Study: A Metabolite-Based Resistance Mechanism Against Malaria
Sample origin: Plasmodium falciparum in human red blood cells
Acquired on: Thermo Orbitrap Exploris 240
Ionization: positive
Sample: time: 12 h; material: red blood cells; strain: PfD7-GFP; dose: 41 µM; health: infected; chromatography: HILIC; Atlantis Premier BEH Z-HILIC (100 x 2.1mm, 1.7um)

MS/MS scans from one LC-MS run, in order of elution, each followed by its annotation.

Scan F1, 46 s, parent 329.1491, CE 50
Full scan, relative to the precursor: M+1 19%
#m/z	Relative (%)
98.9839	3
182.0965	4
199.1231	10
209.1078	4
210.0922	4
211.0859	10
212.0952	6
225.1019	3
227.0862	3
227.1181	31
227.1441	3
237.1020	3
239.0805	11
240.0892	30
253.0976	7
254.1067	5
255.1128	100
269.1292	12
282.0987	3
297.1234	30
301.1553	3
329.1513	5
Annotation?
The ion is C18H21N2O4+. (p = 0.98).
Peak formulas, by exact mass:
182.0965: C13H12N+
199.1231: C13H15N2+
209.1078: C14H13N2+
211.0859: C13H11N2O+
227.1181: C14H15N2O+
239.0805: C14H11N2O2+ loss of C4H10O2
240.0892: C14H12N2O2+•
253.0976: C15H13N2O2+ loss of C3H8O2
255.1128: C15H15N2O2+ loss of C3H6O2
269.1292: C16H17N2O2+ loss of C2H4O2
297.1234: C17H17N2O3+ loss of CH4O
329.1513: precursor

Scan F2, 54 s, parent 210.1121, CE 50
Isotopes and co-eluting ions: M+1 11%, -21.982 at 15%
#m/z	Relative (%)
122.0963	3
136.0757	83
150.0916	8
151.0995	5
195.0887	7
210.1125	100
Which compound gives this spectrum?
Likely formula C11H15NO3 ([M+H]+, ion C11H16NO3+). (p = 0.87).
Ranked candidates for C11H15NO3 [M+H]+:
methyl 2-[4-(dimethylamino)phenyl]-2-hydroxyacetate, COC(=O)C(O)c1ccc(N(C)C)cc1 0.10
none of these 0.90
Peak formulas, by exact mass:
136.0757: C8H10NO+ loss of C3H6O2
150.0916: C9H12NO+ loss of C2H4O2
210.1125: precursor

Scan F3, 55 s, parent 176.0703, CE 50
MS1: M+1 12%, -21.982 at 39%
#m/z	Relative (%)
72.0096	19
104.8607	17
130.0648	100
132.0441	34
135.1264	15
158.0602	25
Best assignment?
Likely formula C10H9NO2 ([M+H]+, ion C10H10NO2+). (p = 0.98).
Ranked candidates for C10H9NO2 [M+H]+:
Indole-3-acetic acid, O=C(O)Cc1c[nH]c2ccccc12 0.34
none of these 0.66
Peak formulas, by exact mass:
130.0648: C9H8N+ loss of CH2O2
132.0441: C8H6NO+ loss of C2H4O
158.0602: C10H8NO+ loss of H2O

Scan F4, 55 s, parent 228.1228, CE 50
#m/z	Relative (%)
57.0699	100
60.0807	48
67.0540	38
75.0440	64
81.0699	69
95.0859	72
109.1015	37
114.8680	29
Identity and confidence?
The ion is C11H18NO4+. (p = 1.00).
Peak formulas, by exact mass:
57.0699: C4H9+
67.0540: C5H7+
75.0440: C3H7O2+
81.0699: C6H9+
95.0859: C7H11+
109.1015: C8H13+

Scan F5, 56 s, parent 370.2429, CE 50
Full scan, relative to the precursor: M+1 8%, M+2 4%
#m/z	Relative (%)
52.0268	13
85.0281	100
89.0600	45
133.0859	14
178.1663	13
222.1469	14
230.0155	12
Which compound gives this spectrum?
The ion is C16H36NO8+. This ion alone may not settle the call. (p = 0.94).
Peak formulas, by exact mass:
85.0281: C4H5O2+
89.0600: C4H9O2+
133.0859: C6H13O3+

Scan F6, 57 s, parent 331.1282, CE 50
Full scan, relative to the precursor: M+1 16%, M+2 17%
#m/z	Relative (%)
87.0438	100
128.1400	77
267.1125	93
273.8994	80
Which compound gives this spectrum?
The ion is C17H19N2O5+. Possibly formed in the source. (p = 0.96).
Peak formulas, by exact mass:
87.0438: C4H7O2+
267.1125: C16H15N2O2+ loss of CH2O2 + H2O

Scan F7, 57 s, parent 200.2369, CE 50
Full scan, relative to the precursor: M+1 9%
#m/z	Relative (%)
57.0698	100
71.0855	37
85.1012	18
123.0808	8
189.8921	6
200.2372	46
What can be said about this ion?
The ion is C13H30N+. Class: Organonitrogen compounds. (p = 1.00).
Peak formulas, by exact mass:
57.0698: C4H9+
71.0855: C5H11+
85.1012: C6H13+
200.2372: precursor

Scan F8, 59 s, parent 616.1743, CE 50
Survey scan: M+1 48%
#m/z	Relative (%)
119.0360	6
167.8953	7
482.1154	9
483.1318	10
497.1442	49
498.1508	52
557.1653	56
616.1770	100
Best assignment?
Formula C27H24F3N7O7 ([M+H]+), rings plus double bonds: 18. No structure assigned.
Peak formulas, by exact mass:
483.1318: C23H20FN4O7+
498.1508: C25H20N7O5+
616.1770: precursor

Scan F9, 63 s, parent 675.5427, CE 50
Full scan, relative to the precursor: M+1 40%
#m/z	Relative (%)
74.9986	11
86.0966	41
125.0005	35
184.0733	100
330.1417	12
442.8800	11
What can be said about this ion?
SM 32:1;O2, C37H75N2O6P, [M+H]+; sphingomyelin by its class-specific fragments. Only the total of carbons and double bonds is known.
Peak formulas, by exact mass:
86.0966: C5H12N+
125.0005: C2H6O4P+
184.0733: C5H15NO4P+

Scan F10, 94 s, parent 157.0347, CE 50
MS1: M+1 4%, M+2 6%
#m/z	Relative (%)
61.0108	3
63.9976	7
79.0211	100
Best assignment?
The ion is C4H13O2S2+. (p = 0.98).
Peak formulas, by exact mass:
79.0211: C2H7OS+ loss of C2H6OS

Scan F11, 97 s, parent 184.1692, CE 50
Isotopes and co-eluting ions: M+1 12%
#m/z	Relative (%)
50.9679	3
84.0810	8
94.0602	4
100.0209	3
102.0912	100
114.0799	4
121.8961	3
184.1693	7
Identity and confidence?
The ion is C11H22NO+. (p = 0.97).
Peak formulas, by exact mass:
84.0810: C5H10N+
102.0912: C5H12NO+ loss of C6H10
184.1693: precursor

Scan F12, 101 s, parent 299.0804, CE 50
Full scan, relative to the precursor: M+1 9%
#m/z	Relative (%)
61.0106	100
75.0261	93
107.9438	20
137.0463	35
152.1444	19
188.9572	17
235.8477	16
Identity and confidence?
The ion is C11H15N4O4S+. (p = 0.99).
Peak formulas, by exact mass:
61.0106: C2H5S+
75.0261: C3H7S+
137.0463: C5H5N4O+

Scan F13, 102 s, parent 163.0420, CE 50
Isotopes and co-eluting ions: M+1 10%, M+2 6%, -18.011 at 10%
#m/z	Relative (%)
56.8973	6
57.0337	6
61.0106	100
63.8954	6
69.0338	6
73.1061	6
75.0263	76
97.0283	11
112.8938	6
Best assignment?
The ion is C6H11O3S+. (p = 1.00).
Peak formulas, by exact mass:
57.0337: C3H5O+
61.0106: C2H5S+
69.0338: C4H5O+ loss of C2H6O2S
75.0263: C3H7S+ loss of C3H4O3
97.0283: C5H5O2+ loss of CH6OS

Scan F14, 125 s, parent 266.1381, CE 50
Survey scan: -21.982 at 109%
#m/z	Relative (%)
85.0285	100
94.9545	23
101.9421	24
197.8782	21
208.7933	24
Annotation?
The ion is C14H20NO4+. (p = 0.93).
Peak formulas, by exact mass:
85.0285: C4H5O2+

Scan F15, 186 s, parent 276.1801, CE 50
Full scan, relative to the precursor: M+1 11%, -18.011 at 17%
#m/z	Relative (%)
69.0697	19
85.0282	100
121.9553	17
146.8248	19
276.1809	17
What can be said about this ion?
The ion is C13H26NO5+. (p = 0.90).
Peak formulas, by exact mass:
69.0697: C5H9+
85.0282: C4H5O2+
276.1809: precursor

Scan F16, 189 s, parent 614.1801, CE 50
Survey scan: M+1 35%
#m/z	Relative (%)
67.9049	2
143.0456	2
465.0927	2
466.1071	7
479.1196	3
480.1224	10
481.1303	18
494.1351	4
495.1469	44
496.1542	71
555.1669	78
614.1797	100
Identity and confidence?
No confident match or formula.

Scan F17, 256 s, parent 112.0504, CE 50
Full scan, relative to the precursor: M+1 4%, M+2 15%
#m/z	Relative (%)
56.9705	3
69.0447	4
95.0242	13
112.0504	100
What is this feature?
The ion is C4H6N3O+. Possibly formed in the source. (p = 1.00).
Peak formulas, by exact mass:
69.0447: C3H5N2+ loss of HNCO
95.0242: C4H3N2O+ loss of NH3
112.0504: precursor

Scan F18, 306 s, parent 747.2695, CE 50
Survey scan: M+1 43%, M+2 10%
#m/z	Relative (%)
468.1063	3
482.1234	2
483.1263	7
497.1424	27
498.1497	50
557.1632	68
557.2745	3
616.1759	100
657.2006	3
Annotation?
Ion C33H38F3N8O9+; neutral C33H37F3N8O9, RDBE 18; structure open.

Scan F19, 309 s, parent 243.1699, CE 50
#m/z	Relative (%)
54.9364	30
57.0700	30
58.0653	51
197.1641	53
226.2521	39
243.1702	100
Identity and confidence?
The ion is C12H23N2O3+. Class: Carboxylic acids and derivatives. (p = 0.97).
Peak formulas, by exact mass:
57.0700: C4H9+
58.0653: C3H8N+
197.1641: C11H21N2O+ loss of CH2O2
243.1702: precursor

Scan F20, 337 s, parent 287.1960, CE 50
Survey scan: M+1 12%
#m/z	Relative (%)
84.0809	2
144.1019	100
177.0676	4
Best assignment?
The ion is C14H27N2O4+. Class: Carboxylic acids and derivatives. (p = 0.95).
Peak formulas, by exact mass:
144.1019: C7H14NO2+

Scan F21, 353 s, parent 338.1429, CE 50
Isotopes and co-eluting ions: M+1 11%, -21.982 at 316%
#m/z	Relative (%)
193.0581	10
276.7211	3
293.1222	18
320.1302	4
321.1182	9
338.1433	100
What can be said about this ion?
Likely formula C12H21N5O5 ([M+Na]+, ion C12H21N5NaO5+). (p = 0.98).
Ranked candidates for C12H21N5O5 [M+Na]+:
N2-Acetyl-glutaminyl-glutamamide, CC(=O)NC(CCC(N)=O)C(=O)NC(CCC(N)=O)C(N)=O 0.38
none of these 0.62
Peak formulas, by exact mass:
193.0581: C7H10N2NaO3+
293.1222: C11H18N4NaO4+ loss of CH3NO
338.1433: precursor

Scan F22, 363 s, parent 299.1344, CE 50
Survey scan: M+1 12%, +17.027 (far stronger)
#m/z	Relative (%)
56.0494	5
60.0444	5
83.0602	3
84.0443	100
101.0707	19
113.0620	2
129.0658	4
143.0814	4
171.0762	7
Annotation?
Likely formula C12H18N4O5 ([M+H]+, ion C12H19N4O5+). Class: Carboxylic acids and derivatives. (p = 0.74).
Ranked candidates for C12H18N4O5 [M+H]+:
CC(=O)NC(CCC(N)=O)C(=O)NC1CCC(=O)NC1=O (in silico) 0.16
CC(=O)NC(CCC(N)=O)C(=O)NC(=O)C1CCC(=O)N1 (in silico) 0.03
none of these 0.81
Peak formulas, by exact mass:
56.0494: C3H6N+
60.0444: C2H6NO+
84.0443: C4H6NO+
101.0707: C4H9N2O+
129.0658: C5H9N2O2+
171.0762: C7H11N2O3+

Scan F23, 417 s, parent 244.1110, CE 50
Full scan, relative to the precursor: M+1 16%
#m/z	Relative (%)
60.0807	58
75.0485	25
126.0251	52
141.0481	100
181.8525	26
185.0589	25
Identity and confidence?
The ion is C10H18N3O2S+. (p = 0.98).
Ranked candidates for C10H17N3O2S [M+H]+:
S-methyl-ergothioneine, CSc1ncc(CC(C(=O)[O-])[N+](C)(C)C)[nH]1 0.46
none of these 0.54
Peak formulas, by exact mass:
60.0807: C3H10N+
126.0251: C5H6N2S+•
141.0481: C6H9N2S+

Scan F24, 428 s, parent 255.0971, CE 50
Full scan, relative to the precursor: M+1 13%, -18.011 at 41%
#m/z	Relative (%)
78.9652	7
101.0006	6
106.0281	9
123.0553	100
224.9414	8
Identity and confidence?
The ion is C11H15N2O5+. (p = 0.95).
Peak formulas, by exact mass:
106.0281: C6H4NO+
123.0553: C6H7N2O+

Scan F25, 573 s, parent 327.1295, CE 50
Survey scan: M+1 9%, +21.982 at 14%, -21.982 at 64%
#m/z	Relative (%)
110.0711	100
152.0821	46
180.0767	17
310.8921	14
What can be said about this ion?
Likely formula C13H18N4O6 ([M+H]+, ion C13H19N4O6+). Class: Carboxylic acids and derivatives. (p = 1.00).
Ranked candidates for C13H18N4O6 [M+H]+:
CC(=O)NC(Cc1cnc[nH]1)C(=O)NC(CCC(=O)O)C(=O)O (in silico) 0.14
none of these 0.86
Peak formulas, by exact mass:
110.0711: C5H8N3+
152.0821: C7H10N3O+
180.0767: C8H10N3O2+
